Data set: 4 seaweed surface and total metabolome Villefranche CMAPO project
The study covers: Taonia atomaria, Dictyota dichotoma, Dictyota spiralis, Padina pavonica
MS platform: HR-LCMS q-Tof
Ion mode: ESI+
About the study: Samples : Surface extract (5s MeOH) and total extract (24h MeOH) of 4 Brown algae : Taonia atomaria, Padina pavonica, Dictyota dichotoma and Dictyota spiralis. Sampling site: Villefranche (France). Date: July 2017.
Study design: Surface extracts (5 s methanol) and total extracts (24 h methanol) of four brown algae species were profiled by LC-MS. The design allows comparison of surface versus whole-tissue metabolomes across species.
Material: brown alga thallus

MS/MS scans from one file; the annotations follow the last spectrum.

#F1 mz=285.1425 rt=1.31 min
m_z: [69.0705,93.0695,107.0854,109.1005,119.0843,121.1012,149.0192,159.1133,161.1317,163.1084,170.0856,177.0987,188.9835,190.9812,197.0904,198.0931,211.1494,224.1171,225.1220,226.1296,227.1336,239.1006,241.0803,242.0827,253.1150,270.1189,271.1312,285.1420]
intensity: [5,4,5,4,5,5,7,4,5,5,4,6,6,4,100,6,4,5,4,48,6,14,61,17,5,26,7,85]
ann: [null,null,null,null,null,null,null,null,null,null,null,null,null,null,"C9H13N2O3+ loss of C4H8O2",null,null,null,null,"C11H18N2O3+•",null,"C11H15N2O4+ loss of C2H6O","C10H13N2O5+ loss of C3H8",null,null,"C12H18N2O5+•",null,"precursor"]
#F2 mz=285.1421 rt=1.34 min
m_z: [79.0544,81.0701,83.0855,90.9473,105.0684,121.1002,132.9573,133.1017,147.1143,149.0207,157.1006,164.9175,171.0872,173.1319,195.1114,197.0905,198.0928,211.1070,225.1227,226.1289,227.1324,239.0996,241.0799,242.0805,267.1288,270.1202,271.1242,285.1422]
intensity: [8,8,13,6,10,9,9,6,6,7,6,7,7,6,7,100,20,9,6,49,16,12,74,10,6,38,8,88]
ann: [null,null,null,null,null,null,null,null,null,null,null,null,null,null,"C10H15N2O2+ loss of C3H6O3","C9H13N2O3+ loss of C4H8O2",null,null,null,"C11H18N2O3+•",null,null,"C10H13N2O5+ loss of C3H8",null,null,"C12H18N2O5+•",null,"precursor"]
#F3 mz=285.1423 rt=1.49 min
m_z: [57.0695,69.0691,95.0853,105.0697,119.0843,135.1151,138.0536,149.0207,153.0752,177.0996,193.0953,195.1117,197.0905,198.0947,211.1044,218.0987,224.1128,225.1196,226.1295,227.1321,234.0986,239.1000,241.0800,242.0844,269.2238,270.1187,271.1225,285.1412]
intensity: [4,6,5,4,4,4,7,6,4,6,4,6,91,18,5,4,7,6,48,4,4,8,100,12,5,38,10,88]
ann: [null,null,null,null,null,null,"C7H8NO2+ loss of C6H13NO3",null,null,null,null,"C10H15N2O2+ loss of C3H6O3","C9H13N2O3+ loss of C4H8O2",null,null,null,null,null,"C11H18N2O3+•",null,null,null,"C10H13N2O5+ loss of C3H8",null,null,"C12H18N2O5+•",null,"precursor"]
#F4 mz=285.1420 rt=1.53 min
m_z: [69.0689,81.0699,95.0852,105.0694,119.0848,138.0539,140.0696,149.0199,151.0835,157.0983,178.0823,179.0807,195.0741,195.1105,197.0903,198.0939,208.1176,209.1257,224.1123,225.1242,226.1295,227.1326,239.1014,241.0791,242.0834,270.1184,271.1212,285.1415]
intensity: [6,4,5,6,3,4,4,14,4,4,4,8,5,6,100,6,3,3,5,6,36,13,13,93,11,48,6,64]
ann: ["C5H9+","C6H9+","C7H11+ loss of C6H10N2O5","C8H9+ loss of C5H12N2O5",null,null,"C7H10NO2+ loss of C6H11NO3",null,null,null,null,"C9H11N2O2+ loss of C4H10O3",null,null,"C9H13N2O3+ loss of C4H8O2",null,null,null,null,null,"C11H18N2O3+•",null,"C11H15N2O4+ loss of C2H6O",null,null,"C12H18N2O5+•",null,"precursor"]
#F5 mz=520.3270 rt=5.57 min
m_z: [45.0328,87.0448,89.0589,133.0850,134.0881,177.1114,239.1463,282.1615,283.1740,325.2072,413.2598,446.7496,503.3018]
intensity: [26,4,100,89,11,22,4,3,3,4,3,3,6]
ann: ["C2H5O+",null,"C4H9O2+ from *CCOCCO",null,null,"C8H17O4+ from *CCOCCOCCOCCO",null,null,null,null,null,null,"C22H47O12+ loss of NH3"]
#F6 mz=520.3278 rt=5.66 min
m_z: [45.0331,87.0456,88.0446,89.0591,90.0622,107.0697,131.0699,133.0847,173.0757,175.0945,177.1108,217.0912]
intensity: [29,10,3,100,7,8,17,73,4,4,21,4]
ann: [null,null,null,"C4H9O2+",null,null,"C6H11O3+","C6H13O3+",null,"C8H15O4+","C8H17O4+",null]
#F7 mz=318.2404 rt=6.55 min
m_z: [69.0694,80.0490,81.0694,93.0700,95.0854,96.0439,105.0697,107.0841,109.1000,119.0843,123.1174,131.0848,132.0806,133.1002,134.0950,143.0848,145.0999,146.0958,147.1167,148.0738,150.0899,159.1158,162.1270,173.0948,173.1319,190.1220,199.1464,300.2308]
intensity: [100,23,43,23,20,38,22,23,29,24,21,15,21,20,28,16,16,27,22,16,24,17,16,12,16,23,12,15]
ann: ["C5H9+","C5H6N+","C6H9+","C7H9+","C7H11+","C5H6NO+","C8H9+","C8H11+","C8H13+","C9H11+ loss of C11H21NO2",null,"C10H11+ loss of C10H21NO2","C9H10N+ loss of C11H22O2",null,"C9H12N+ loss of C11H20O2","C11H11+ loss of C9H21NO2",null,"C10H12N+ loss of C10H20O2","C11H15+ loss of C9H17NO2",null,"C9H12NO+ loss of C11H20O","C12H15+ loss of C8H17NO2","C11H16N+ loss of C9H16O2","C12H13O+ loss of C8H19NO","C13H17+ loss of C7H15NO2","C12H16NO+ loss of C8H16O","C15H19+ loss of C5H13NO2","C20H30NO+ loss of H2O"]
#F8 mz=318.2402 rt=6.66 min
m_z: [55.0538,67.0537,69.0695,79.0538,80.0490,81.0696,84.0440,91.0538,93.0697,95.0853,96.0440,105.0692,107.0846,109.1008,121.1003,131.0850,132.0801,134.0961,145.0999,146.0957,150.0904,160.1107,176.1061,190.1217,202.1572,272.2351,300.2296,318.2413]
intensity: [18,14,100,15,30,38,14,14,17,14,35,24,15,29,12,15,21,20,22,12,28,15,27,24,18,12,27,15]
ann: ["C4H7+","C5H7+","C5H9+","C6H7+","C5H6N+","C6H9+","C4H6NO+","C7H7+","C7H9+","C7H11+","C5H6NO+","C8H9+","C8H11+","C8H13+",null,"C10H11+ loss of C10H21NO2","C9H10N+ loss of C11H22O2","C9H12N+ loss of C11H20O2",null,"C10H12N+ loss of C10H20O2","C9H12NO+ loss of C11H20O","C11H14N+ loss of C9H18O2","C11H14NO+ loss of C9H18O","C12H16NO+ loss of C8H16O","C14H20N+ loss of C6H12O2","C19H30N+ loss of CH2O2","C20H30NO+ loss of H2O","precursor"]
#F9 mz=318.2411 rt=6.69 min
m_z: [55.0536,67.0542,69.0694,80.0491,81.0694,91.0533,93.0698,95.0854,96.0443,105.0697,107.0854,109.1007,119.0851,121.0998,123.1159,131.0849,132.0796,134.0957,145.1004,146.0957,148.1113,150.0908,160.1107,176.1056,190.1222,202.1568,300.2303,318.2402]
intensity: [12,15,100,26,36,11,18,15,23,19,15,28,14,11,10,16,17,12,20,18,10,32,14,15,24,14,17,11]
ann: ["C4H7+","C5H7+","C5H9+","C5H6N+","C6H9+","C7H7+","C7H9+","C7H11+","C5H6NO+","C8H9+","C8H11+","C8H13+","C9H11+ loss of C11H21NO2",null,"C9H15+ loss of C11H17NO2","C10H11+ loss of C10H21NO2","C9H10N+ loss of C11H22O2","C9H12N+ loss of C11H20O2",null,"C10H12N+ loss of C10H20O2","C10H14N+ loss of C10H18O2","C9H12NO+ loss of C11H20O","C11H14N+ loss of C9H18O2","C11H14NO+ loss of C9H18O","C12H16NO+ loss of C8H16O","C14H20N+ loss of C6H12O2","C20H30NO+ loss of H2O","precursor"]
#F10 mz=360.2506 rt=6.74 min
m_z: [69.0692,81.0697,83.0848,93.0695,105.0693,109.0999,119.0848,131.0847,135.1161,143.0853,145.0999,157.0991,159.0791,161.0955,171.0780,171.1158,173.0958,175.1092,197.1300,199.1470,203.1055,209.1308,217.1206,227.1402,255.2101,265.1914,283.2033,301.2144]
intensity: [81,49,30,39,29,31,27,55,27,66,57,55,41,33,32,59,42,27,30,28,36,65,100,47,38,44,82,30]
ann: ["C5H9+","C6H9+","C6H11+","C7H9+","C8H9+","C8H13+","C9H11+","C10H11+","C10H15+","C11H11+",null,null,"C11H11O+","C11H13O+ loss of C11H21NO2",null,"C13H15+ loss of C9H19NO3","C12H13O+ loss of C10H21NO2",null,null,"C15H19+ loss of C7H15NO3","C13H15O2+ loss of C9H19NO",null,"C14H17O2+ loss of C8H17NO",null,"C19H27+ loss of C3H7NO3",null,"C20H27O+ loss of C2H7NO2","C20H29O2+ loss of C2H5NO"]
#F11 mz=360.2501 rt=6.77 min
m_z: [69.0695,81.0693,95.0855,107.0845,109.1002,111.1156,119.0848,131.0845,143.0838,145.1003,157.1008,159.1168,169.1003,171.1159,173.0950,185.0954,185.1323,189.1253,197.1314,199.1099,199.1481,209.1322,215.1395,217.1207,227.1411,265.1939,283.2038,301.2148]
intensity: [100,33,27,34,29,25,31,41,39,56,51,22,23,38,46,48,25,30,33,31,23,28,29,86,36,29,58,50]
ann: ["C5H9+","C6H9+","C7H11+","C8H11+","C8H13+","C8H15+","C9H11+","C10H11+","C11H11+",null,"C12H13+","C12H15+","C13H13+ loss of C9H21NO3","C13H15+ loss of C9H19NO3","C12H13O+ loss of C10H21NO2","C13H13O+ loss of C9H21NO2","C14H17+ loss of C8H17NO3","C13H17O+ loss of C9H17NO2","C15H17+ loss of C7H17NO3","C14H15O+ loss of C8H19NO2",null,null,null,"C14H17O2+ loss of C8H17NO","C16H19O+ loss of C6H15NO2","C20H25+ loss of C2H9NO3","C20H27O+ loss of C2H7NO2","C20H29O2+ loss of C2H5NO"]
#F12 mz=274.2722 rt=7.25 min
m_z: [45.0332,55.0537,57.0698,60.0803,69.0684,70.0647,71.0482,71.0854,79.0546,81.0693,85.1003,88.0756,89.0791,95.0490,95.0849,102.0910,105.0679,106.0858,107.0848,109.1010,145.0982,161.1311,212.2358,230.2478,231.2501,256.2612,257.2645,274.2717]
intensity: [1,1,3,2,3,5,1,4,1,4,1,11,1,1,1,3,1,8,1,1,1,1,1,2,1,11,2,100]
ann: ["C2H5O+","C4H7+","C4H9+",null,null,null,"C4H7O+","C5H11+","C6H7+ loss of C10H29NO2","C6H9+ loss of C10H27NO2","C6H13+ loss of C10H23NO2",null,null,null,"C7H11+ loss of C9H25NO2",null,null,null,"C8H11+ loss of C8H25NO2","C8H13+ loss of C8H23NO2",null,null,"C14H30N+ loss of C2H6O2",null,null,"C16H34NO+ loss of H2O",null,"precursor"]
#F13 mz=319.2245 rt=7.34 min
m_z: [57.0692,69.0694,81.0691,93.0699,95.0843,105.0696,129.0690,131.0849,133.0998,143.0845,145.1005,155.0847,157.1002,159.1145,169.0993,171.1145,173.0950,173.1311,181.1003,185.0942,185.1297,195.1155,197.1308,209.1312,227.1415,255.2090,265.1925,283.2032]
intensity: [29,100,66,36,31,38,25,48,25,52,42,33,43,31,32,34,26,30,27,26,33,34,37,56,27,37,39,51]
ann: ["C4H9+","C5H9+","C6H9+","C7H9+","C7H11+","C8H9+","C10H9+ loss of C10H22O3","C10H11+ loss of C10H20O3",null,"C11H11+ loss of C9H20O3",null,"C12H11+ loss of C8H20O3","C12H13+ loss of C8H18O3",null,"C13H13+ loss of C7H18O3",null,"C12H13O+ loss of C8H18O2","C13H17+ loss of C7H14O3",null,null,null,null,null,null,null,"C19H27+ loss of CH2O2 + H2O","C20H25+ loss of 3 H2O","C20H27O+ loss of 2 H2O"]
#F14 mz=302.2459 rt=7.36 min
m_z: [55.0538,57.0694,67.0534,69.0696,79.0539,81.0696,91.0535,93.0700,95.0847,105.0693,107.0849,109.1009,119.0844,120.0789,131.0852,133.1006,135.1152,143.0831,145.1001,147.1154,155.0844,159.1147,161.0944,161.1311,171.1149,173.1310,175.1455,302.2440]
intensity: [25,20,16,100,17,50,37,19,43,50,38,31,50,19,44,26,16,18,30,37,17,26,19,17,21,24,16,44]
ann: ["C4H7+","C4H9+","C5H7+","C5H9+","C6H7+","C6H9+","C7H7+","C7H9+","C7H11+","C8H9+ loss of C12H23NO","C8H11+ loss of C12H21NO","C8H13+ loss of C12H19NO","C9H11+ loss of C11H21NO",null,"C10H11+ loss of C10H21NO",null,"C10H15+ loss of C10H17NO",null,null,"C11H15+ loss of C9H17NO","C12H11+ loss of C8H21NO",null,"C11H13O+ loss of C9H19N","C12H17+ loss of C8H15NO","C13H15+ loss of C7H17NO","C13H17+ loss of C7H15NO",null,"precursor"]
#F15 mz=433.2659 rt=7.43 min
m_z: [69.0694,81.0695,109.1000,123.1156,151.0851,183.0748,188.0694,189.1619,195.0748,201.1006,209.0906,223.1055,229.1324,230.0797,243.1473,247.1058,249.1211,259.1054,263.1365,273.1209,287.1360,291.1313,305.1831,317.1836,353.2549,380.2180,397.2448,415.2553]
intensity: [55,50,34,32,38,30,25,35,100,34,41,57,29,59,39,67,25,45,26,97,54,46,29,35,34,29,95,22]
ann: ["C5H9+","C6H9+","C8H13+","C9H15+","C8H11N2O+","C8H11N2O3+","C11H10NO2+","C14H21+","C9H11N2O3+","C12H13N2O+","C10H13N2O3+","C11H15N2O3+","C14H17N2O+","C13H12NO3+","C15H19N2O+ loss of C9H18O4","C13H15N2O3+ loss of C11H22O2","C13H17N2O3+ loss of C11H20O2","C14H15N2O3+ loss of C10H22O2","C14H19N2O3+ loss of C10H18O2","C15H17N2O3+ loss of C9H20O2","C16H19N2O3+ loss of C8H18O2","C15H19N2O4+ loss of C9H18O","C17H25N2O3+ loss of C7H12O2","C18H25N2O3+ loss of C6H12O2","C20H35NO4+•","C24H30NO3+ loss of 2 H2O + NH3","C24H33N2O3+ loss of 2 H2O","C24H35N2O4+ loss of H2O"]
#F16 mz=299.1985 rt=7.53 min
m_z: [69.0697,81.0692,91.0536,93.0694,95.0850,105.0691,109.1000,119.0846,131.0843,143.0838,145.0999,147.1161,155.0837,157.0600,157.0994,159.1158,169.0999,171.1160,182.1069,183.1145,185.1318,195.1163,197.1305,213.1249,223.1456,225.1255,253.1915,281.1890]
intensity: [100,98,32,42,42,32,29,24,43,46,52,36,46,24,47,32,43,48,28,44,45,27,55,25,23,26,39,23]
ann: ["C5H9+","C6H9+","C7H7+","C7H9+","C7H11+","C8H9+ loss of C12H18O2","C8H13+ loss of C12H14O2","C9H11+ loss of C11H16O2","C10H11+ loss of C10H16O2","C11H11+ loss of C9H16O2",null,"C11H15+ loss of C9H12O2","C12H11+ loss of C8H16O2",null,"C12H13+ loss of C8H14O2","C12H15+ loss of C8H12O2","C13H13+ loss of C7H14O2","C13H15+ loss of C7H12O2","C14H14+•",null,"C14H17+ loss of C6H10O2","C15H15+ loss of C5H12O2","C15H17+ loss of C5H10O2",null,null,"C16H17O+ loss of C4H10O",null,"C20H25O+ loss of H2O"]
#F17 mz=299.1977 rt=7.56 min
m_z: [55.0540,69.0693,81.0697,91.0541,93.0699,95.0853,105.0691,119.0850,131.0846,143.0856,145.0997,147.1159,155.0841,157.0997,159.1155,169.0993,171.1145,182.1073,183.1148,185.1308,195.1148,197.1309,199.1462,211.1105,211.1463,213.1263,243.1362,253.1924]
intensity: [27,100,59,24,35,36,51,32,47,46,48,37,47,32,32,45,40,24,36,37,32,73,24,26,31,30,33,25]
ann: ["C4H7+","C5H9+","C6H9+","C7H7+","C7H9+","C7H11+","C8H9+ loss of C12H18O2","C9H11+ loss of C11H16O2","C10H11+ loss of C10H16O2","C11H11+ loss of C9H16O2",null,"C11H15+ loss of C9H12O2","C12H11+ loss of C8H16O2","C12H13+ loss of C8H14O2","C12H15+ loss of C8H12O2","C13H13+ loss of C7H14O2",null,"C14H14+•","C14H15+ loss of C6H12O2","C14H17+ loss of C6H10O2","C15H15+ loss of C5H12O2","C15H17+ loss of C5H10O2","C15H19+ loss of C5H8O2","C15H15O+ loss of C5H12O","C16H19+ loss of C4H8O2","C15H17O+ loss of C5H10O","C16H19O2+ loss of C4H8","C19H25+ loss of CH2O2"]
#F18 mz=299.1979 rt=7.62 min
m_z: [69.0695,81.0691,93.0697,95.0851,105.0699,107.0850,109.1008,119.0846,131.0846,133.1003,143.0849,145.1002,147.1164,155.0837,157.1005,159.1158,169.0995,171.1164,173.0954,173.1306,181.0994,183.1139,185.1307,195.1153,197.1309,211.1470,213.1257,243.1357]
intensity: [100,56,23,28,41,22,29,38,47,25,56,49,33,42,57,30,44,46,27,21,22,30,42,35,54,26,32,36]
ann: ["C5H9+","C6H9+","C7H9+","C7H11+","C8H9+ loss of C12H18O2","C8H11+ loss of C12H16O2","C8H13+ loss of C12H14O2","C9H11+ loss of C11H16O2","C10H11+ loss of C10H16O2",null,"C11H11+ loss of C9H16O2",null,"C11H15+ loss of C9H12O2","C12H11+ loss of C8H16O2","C12H13+ loss of C8H14O2","C12H15+ loss of C8H12O2","C13H13+ loss of C7H14O2","C13H15+ loss of C7H12O2","C12H13O+ loss of C8H14O","C13H17+ loss of C7H10O2","C14H13+ loss of C6H14O2",null,"C14H17+ loss of C6H10O2","C15H15+ loss of C5H12O2","C15H17+ loss of C5H10O2","C16H19+ loss of C4H8O2","C15H17O+ loss of C5H10O","C16H19O2+ loss of C4H8"]
#F19 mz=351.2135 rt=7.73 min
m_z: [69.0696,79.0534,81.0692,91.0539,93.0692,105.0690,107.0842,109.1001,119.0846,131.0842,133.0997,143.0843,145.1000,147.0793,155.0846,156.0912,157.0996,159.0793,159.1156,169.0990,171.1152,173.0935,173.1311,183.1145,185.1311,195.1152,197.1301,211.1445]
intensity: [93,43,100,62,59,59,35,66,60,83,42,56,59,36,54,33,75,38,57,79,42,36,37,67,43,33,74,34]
ann: ["C5H9+","C6H7+","C6H9+","C7H7+","C7H9+","C8H9+","C8H11+","C8H13+","C9H11+","C10H11+",null,"C11H11+",null,"C10H11O+","C12H11+ loss of C8H20O5",null,"C12H13+ loss of C8H18O5","C11H11O+ loss of C9H20O4","C12H15+ loss of C8H16O5",null,"C13H15+ loss of C7H16O5",null,"C13H17+ loss of C7H14O5",null,"C14H17+ loss of C6H14O5",null,null,null]
#F20 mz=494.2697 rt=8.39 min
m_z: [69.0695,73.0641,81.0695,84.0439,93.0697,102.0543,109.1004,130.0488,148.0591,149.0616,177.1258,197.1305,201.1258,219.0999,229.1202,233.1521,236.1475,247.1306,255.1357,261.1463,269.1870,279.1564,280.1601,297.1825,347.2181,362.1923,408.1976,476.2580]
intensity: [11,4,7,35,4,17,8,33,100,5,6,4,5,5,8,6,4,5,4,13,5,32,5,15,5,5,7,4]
ann: ["C5H9+","C4H9O+","C6H9+","C4H6NO+","C7H9+","C4H8NO2+","C8H13+","C5H8NO3+","C5H10NO4+",null,"C12H17O+","C15H17+","C14H17O+","C13H15O3+","C15H17O2+","C15H21O2+","C10H22NO5+","C15H19O3+","C17H19O2+","C16H21O3+",null,"C16H23O4+",null,"C20H25O2+ loss of C6H15NO6","C21H31O4+ loss of C5H9NO4","C20H28NO5+ loss of C6H12O3","C21H30NO7+ loss of C5H10O",null]

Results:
F1 (285.1425): Tentative: Palythene (C13H20N2O5, [M+H]+), CC=CNC1=C(OC)C(=NCC(=O)O)CC(O)(CO)C1, or a close isomer. Alternative with the same formula: CCC=NC1=C(OC)C(=NCC(=O)O)CC(O)(CO)C1.
F2 (285.1421): C13H20N2O5, [M+H]+: Palythene or an isomer (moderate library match). CC=CNC1=C(OC)C(=NCC(=O)O)CC(O)(CO)C1 Ambiguous: CCC=NC1=C(OC)C(=NCC(=O)O)CC(O)(CO)C1 fits too.
F3 (285.1423): Tentative: Palythene (C13H20N2O5, [M+H]+), CC=CNC1=C(OC)C(=NCC(=O)O)CC(O)(CO)C1, or a close isomer. Could also be CCC=NC1=C(OC)C(=NCC(=O)O)CC(O)(CO)C1.
F4 (285.1420): Palythene, CC=CNC1=C(OC)C(=NCC(=O)O)CC(O)(CO)C1; C13H20N2O5, [M+H]+. No standard was run.
Structure candidates for C13H20N2O5 [M+H]+, most likely first: 94% Palythene, CC=CNC1=C(OC)C(=NCC(=O)O)CC(O)(CO)C1; 6% other
F5 (520.3270): undecaethylene glycol, OCCOCCOCCOCCOCCOCCOCCOCCOCCOCCOCCO; C22H46O12, [M+NH4]+. No standard was run.
Structure candidates for C22H46O12 [M+NH4]+, most likely first: 92% undecaethylene glycol, OCCOCCOCCOCCOCCOCCOCCOCCOCCOCCOCCO; 8% other
F6 (520.3278): [M+NH4]+ of C22H46O12. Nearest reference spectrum undecaethylene glycol, OCCOCCOCCOCCOCCOCCOCCOCCOCCOCCOCCO; the fit is partial, so an isomer is as likely.
F7 (318.2404): Ion C20H32NO2+, likely [M+H]+ of C20H31NO2; structure open.
Structure candidates for C20H31NO2 [M+H]+, most likely first: 16% CC(C)=CCCC(C)C1C2=C(C(=O)NC2)C2CC2C(C)CC1O; 5% CC(C)(O)C(=O)CC12CCC3C(C)(C)CCCC3(C)C1=CC=N2; 79% other
F8 (318.2402): Ion C20H32NO2+, likely [M+H]+ of C20H31NO2; structure open.
Structure candidates for C20H31NO2 [M+H]+, most likely first: 16% CC(C)=CCCC(C)C1C2=C(C(=O)NC2)C2CC2C(C)CC1O; 5% CC(C)(O)C(=O)CC12CCC3C(C)(C)CCCC3(C)C1=CC=N2; 79% other
F9 (318.2411): Ion C20H32NO2+, likely [M+H]+ of C20H31NO2; structure open.
Structure candidates for C20H31NO2 [M+H]+, most likely first: 16% CC(C)=CCCC(C)C1C2=C(C(=O)NC2)C2CC2C(C)CC1O; 5% CC(C)(O)C(=O)CC12CCC3C(C)(C)CCCC3(C)C1=CC=N2; 79% other
F10 (360.2506): Composition C22H34NO3+; not identified further.
F11 (360.2501): Composition C22H34NO3+; not identified further.
F12 (274.2722): Composition C16H36NO2+; not identified further.
F13 (319.2245): Composition C20H31O3+; not identified further.
Structure candidates for C20H30O3 [M+H]+, most likely first: 6% C=C1CC23CC(=O)C4C(CO)(CO)CCCC4(C)C2CCC1C3; 4% CC(C)=CCCC(C)C1C(O)CC(C)=CCC=C(C=O)C1C=O; 90% other
F14 (302.2459): Composition C20H32NO+; not identified further.
F15 (433.2659): Composition C24H37N2O5+; not identified further.
F16 (299.1985): Composition C20H27O2+; not identified further.
F17 (299.1977): Composition C20H27O2+; not identified further.
F18 (299.1979): Composition C20H27O2+; not identified further.
F19 (351.2135): Ion C20H31O5+, likely [M+H]+ of C20H30O5; structure open.
F20 (494.2697): Ion formula probably C26H40NO8+.
